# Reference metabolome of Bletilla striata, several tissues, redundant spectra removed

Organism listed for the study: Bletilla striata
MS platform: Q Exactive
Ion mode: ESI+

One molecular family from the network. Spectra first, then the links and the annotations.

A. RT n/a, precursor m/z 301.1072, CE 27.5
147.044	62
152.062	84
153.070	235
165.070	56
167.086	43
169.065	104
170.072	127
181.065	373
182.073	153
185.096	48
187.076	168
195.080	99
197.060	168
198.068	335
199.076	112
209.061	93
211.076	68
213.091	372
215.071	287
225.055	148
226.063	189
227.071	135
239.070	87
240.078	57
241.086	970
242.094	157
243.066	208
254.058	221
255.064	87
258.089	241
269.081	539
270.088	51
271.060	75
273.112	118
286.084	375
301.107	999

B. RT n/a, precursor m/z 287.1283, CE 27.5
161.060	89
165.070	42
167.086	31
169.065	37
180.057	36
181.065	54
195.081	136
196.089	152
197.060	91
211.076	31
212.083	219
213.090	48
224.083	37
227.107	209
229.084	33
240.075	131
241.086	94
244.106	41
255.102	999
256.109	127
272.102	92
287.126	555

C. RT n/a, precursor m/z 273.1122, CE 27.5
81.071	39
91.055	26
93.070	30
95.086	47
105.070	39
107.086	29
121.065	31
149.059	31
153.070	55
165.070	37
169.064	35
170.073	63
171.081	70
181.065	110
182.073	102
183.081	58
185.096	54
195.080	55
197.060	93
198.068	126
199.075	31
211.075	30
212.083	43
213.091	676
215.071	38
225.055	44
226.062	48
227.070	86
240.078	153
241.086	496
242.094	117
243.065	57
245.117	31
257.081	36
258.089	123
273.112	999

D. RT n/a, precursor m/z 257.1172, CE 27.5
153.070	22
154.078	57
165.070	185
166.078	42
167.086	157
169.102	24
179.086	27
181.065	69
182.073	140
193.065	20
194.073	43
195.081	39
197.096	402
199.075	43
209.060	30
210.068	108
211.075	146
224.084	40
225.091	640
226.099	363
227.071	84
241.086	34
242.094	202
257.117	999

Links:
A vs C: delta m/z 27.995, +CO
C vs D: delta m/z 15.995, +O
B vs C: delta m/z 14.016, +CH2

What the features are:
A: [M+H]+ of 3,4,6-trimethoxyphenanthrene-2,7-diol (C17H16O5); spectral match. c1c(O)c(OC)c(OC)c2c1ccc1cc(O)c(OC)cc12
C: Main product ions: 241.086 C15H13O3+, 213.091 C14H13O2+, 197.060 C13H9O2+, 181.065 C13H9O+. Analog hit: 3,4,6-trimethoxyphenanthrene-2,7-diol | COc1cc2c(ccc3cc(O)c(OC)c(OC)c32)cc1O | [M+H]+ | delta -27.9949 | -CO. Likely C16H16O4, observed as [M+H]+. Treat the relationship as a lead only.
D: Fragment formulas: 225.091 C15H13O2+, 197.096 C14H13O+, 165.070 C13H9+. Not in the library, but it fragments like 3,4,6-trimethoxyphenanthrene-2,7-diol (COc1cc2c(ccc3cc(O)c(OC)c(OC)c32)cc1O) offset by -43.9898 = -CO2. So [M+H]+ of C16H16O3. Suggests a carboxyl group missing. Treat the relationship as a lead only.
B: Fragment formulas: 255.102 C16H15O3+, 241.086 C15H13O3+, 227.107 C15H15O2+, 195.081 C14H11O+. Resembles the [M+H]+ spectrum of 2,3,5,7-tetramethoxy-9,10-dihydrophenanthrene (COc1cc2c(c(OC)c1)-c1cc(OC)c(OC)cc1CC2, m/z 301.1434); the precursor differs by -CH2. That gives C17H18O4 ([M+H]+). The scaffold is a hypothesis.
